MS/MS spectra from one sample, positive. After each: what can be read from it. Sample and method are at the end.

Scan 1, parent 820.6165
184.0721,100% [C5H15NO4P+] 185.0732,16% 312.1918,7% [C13H31NO5P+] 522.2094,7% 526.3052,8% 631.5590,11% 632.5660,9% 633.5159,11% [C36H74O6P+]
633.5853,14% [C41H77O4+] 634.5706,11% 718.4026,8% 757.5187,10% 818.5992,9% 820.6092,21%
Interpretation: ether phosphatidylcholine; PC O-40:6; C48H86NO7P; [M+H]+. Retention 7.5 min.

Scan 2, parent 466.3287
98.9789,3% 155.0069,5% 294.3141,100% [C20H40N+] 295.3170,21% 312.3243,24% [C20H42NO+] 313.3293,4% 392.2900,5% [C20H43NO4P+] 448.3165,2%
466.3271,4% [precursor]
Interpretation: Ion C23H49NO6P+, likely [M+H]+ of C23H48NO6P; structure open. (p = 0.98). Retention 7.5 min.
Structure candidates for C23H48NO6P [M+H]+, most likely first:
CCCCCCCCC=CCCCCCCCCNCCOP(=O)(O)OCC(O)CO (in silico): 0.09
not listed: 0.91

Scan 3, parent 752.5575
133.0968,8% 184.0699,45% 203.1767,17% 269.2304,11% 279.2692,8% [C19H35O+] 339.2883,12% [C21H39O3+] 361.2702,100% [C23H37O3+] 362.2755,22%
363.2846,10% 389.3091,8% 392.2915,34% 393.2919,8% 611.5325,15% 613.5475,11%
Interpretation: The ion is C43H79NO7P+. Likely class: Glycerophospholipids. (p = 0.99). Retention 7.8 min.

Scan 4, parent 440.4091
84.0772,4% 102.0858,25% 128.1217,4% 159.0450,5% 195.1267,5% 202.1038,4% 283.2603,88% [C18H35O2+] 284.2612,11%
300.2887,10% [C18H38NO2+] 301.2870,5% 340.3188,100% [C21H42NO2+] 341.3253,29% 370.3153,6% 440.4095,13% [precursor]
Interpretation: Ion C27H54NO3+, likely [M+H]+ of C27H53NO3; structure open. (p = 0.92). Retention 8.0 min.
Structure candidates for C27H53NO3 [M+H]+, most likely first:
CCCCCCCCCCCCCCCC(=O)OCCN1C(C)(C)CC(O)CC1(C)C (in silico): 0.21
not listed: 0.79

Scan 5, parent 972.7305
264.2662,39% [C18H34N+] 265.2707,6% 282.2788,6% [C18H36NO+] 366.3683,7% 612.6026,18% [C42H78NO+] 613.6086,13% [C39H81O4+] 630.6152,100% [C42H80NO2+] 631.6183,34%
632.6306,22% [C42H82NO2+] 663.4678,6% [C35H67O11+] 742.5710,6% [C38H80NO12+] 954.7188,21% [C54H100NO12+] 955.7247,18% 956.7171,11%
Interpretation: Ion C54H102NO13+, likely [M+H]+ of C54H101NO13; structure open. (p = 0.94). Retention 8.1 min.

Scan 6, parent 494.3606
98.9818,2% 155.0063,7% 322.3452,100% [C22H44N+] 323.3504,25% 324.3549,4% 340.3561,19% [C22H46NO+] 341.3588,4% 420.3223,5% [C22H47NO4P+]
476.3554,3% 494.3625,4% [precursor]
Interpretation: LPE O-20:1, C25H52NO6P, [M+H]+ (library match). Retention 8.3 min.

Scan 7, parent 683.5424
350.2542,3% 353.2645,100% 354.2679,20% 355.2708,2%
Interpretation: The ion is C38H76NaO8+. (p = 0.99). Retention 8.4 min.

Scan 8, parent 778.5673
146.9840,4% [C4H4O4P+] 184.0710,100% 185.0738,8% 361.2737,4% [C23H37O3+] 385.2725,7% 386.2786,4% 387.2930,12% 388.2893,5%
389.3052,18% [C25H41O3+] 390.3062,4% 392.3080,4% 575.5023,4% 721.4726,4% 774.6340,5%
Interpretation: Ion C45H81NO7P+, likely [M+H]+ of C45H80NO7P; structure open. (p = 0.92). Retention 9.0 min.

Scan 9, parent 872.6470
105.0991,6% 137.1333,8% [C10H17+] 165.0226,6% 175.1443,6% 184.0713,100% [C5H15NO4P+] 185.0774,15% 193.1926,5% 197.0936,5% [C7H18O4P+]
812.5504,7% 813.4828,6% 815.5792,15% 856.4507,6% 870.6345,6% 870.6723,6%
Interpretation: Lipid: PC O-44:8 (C52H90NO7P, [M+H]+). Retention 9.3 min.

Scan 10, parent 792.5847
146.9774,4% 184.0702,100% 185.0741,8% 587.5403,3% 605.5445,10% 606.5506,7% 607.5487,3% 609.5215,3%
733.5130,11% [C41H75NaO7P+] 734.5153,5% 735.5220,4% [C41H77NaO7P+] 789.6069,2% 792.5839,10% [precursor]
Interpretation: Precursor ion composition C44H84NNaO7P+; no structure assigned. Retention 9.5 min.

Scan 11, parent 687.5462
184.0713,100% [C5H15NO4P+] 186.0690,7% 199.0570,7% 215.1319,4% 291.1604,9% 338.2736,5% 339.2937,7% 429.2549,6%
443.1718,5% 481.4544,7% 547.4771,6% 547.5057,6% 685.4495,15%
Interpretation: Level 3: SM 33:2;O2 | C38H75N2O6P | [M+H]+. Retention 9.6 min.

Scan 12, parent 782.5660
146.9786,17% 184.0701,100% 185.0735,3% 337.2728,2% 389.3020,3% 577.5157,9% 578.5192,3% 599.4987,16%
600.5012,6% 601.5101,2% 723.4907,15% [C39H73NaO8P+] 724.4951,7% 725.5007,2% 782.5652,20% [precursor]
Interpretation: The ion is C42H82NNaO8P+. (p = 0.97). Retention 9.6 min.

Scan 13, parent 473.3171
173.0326,5% 229.1016,2% 249.0645,54% 250.0692,6% 251.0727,4% 305.1286,69% [C17H22O3P+] 306.1320,13% 307.1346,3%
361.1464,2% 361.1932,100% [C21H30O3P+] 362.1965,17% 363.2032,2% 417.2484,16% 429.3223,3%
Interpretation: Ion C29H46O3P+, likely [M+H]+ of C29H45O3P; structure open. Likely class: Benzene and substituted derivatives. (p = 0.93). Retention 9.8 min.
Structure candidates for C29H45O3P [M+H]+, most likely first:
CC(C)(C)c1ccc(OP(C)(=O)Oc2ccc(C(C)(C)C)cc2C(C)(C)C)c(C(C)(C)C)c1: 0.25
bis(2,4-ditert-butylphenyl) methyl phosphite, COP(Oc1ccc(C(C)(C)C)cc1C(C)(C)C)Oc1ccc(C(C)(C)C)cc1C(C)(C)C: 0.14
Cc1cc(C(C)(C)C)c(OP(O)Oc2ccc(C(C)(C)C)cc2C(C)(C)C)c(C(C)(C)C)c1: 0.11
not listed: 0.50

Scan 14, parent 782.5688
146.9772,7% 184.0704,100% 185.0727,4% 577.5238,4% 578.5256,2% 599.5029,10% 600.5044,3% 723.4924,13% [C39H73NaO8P+]
724.4955,5% 782.5663,21% [precursor]
Interpretation: The ion is C42H82NNaO8P+. (p = 0.97). Retention 10.1 min.

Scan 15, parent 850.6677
94.8991,4% 184.0721,100% [C5H15NO4P+] 185.0754,12% 186.0748,4% 284.0012,4% 430.0944,3% 479.3338,4% 644.5941,3%
665.6057,3% 782.5638,10% 787.5421,3% 789.5740,6% 846.6451,4% 847.6563,4%
Interpretation: Level 3: PC O-42:5 | C50H92NO7P | [M+H]+. Retention 10.2 min.

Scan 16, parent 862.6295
184.0688,7% 252.2652,19% 253.2662,6% 264.2683,96% [C18H34N+] 264.3123,6% 265.2724,13% 489.2463,6% 502.4959,31% [C34H64NO+]
520.5112,100% [C34H66NO2+] 521.5132,41% 522.5134,5% 523.5372,7% 683.5627,5% [C44H75O5+] 844.6156,14% [C46H86NO12+]
Interpretation: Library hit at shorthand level: Hex2Cer 18:1;O2/16:0 | C46H87NO13 | [M+H]+. Retention 10.5 min.

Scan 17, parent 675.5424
97.0964,8% 184.0708,100% 185.0695,11% 209.1106,7% 237.2336,9% [C15H29N2+] 257.2500,6% 300.2447,10% 311.2584,6%
313.2715,6% [C19H37O3+] 465.2703,5% 573.4060,5% 658.5794,8% 672.4979,5% 673.5070,16%
Interpretation: sphingomyelin; SM 32:1;O2; C37H75N2O6P; [M+H]+. Retention 10.6 min.

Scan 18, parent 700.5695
184.0701,22% 252.2682,10% [C17H34N+] 264.2660,100% [C18H34N+] 265.2698,19% 266.2797,4% 282.2760,15% [C18H36NO+] 337.2697,4% [C21H37O3+] 339.2904,12% [C21H39O3+]
340.2879,4% 502.4935,6% [C34H64NO+] 504.5186,2% 520.5056,11% [C34H66NO2+] 521.5051,2% 682.5595,5% [C40H76NO7+]
Interpretation: hexosylceramide; HexCer 18:1;O2/16:0; C40H77NO8; [M+H]+. Retention 10.9 min.

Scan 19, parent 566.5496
93.0642,9% 104.0991,7% 183.1869,7% 225.1407,6% 252.2625,36% 264.2682,100% [C18H34N+] 265.2716,31% 265.3118,9%
266.2723,8% 281.2947,8% 282.2792,25% [C18H36NO+] 284.2895,8% 310.3064,8% 365.1552,9%
Interpretation: Cer 18:1;O2/18:0, C36H71NO3, [M+H]+; ceramide by its class-specific fragments. Retention 11.0 min.

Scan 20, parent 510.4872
135.1156,12% [C10H15+] 224.2357,15% [C15H30N+] 236.2355,100% [C16H30N+] 237.2426,20% 252.2648,15% 254.2440,12% 256.2569,36% 256.2932,9%
264.2711,83% 265.2717,18% 282.2754,26% 283.2580,49% 377.1912,10% 507.3617,15%
Interpretation: [M+H]+ of Cer 32:1;O2, C32H63NO3 (rule-based lipid annotation). Only the total of carbons and double bonds is known. Retention 11.3 min.

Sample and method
Organism or sample type: Homo sapiens
Mass spectrometer: maXis
Study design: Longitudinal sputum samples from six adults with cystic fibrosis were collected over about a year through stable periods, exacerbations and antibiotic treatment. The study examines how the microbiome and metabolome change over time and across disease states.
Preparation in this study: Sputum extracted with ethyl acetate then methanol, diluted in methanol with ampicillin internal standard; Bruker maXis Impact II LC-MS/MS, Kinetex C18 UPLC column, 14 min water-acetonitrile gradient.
Clinical group: cystic fibrosis
Material: sputum
Extract: ethyl acetate and methanol
Method: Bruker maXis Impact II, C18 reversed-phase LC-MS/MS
Data set: Longitudinal CF Sputum Samples
Tags: Cystic Fibrosis
Repository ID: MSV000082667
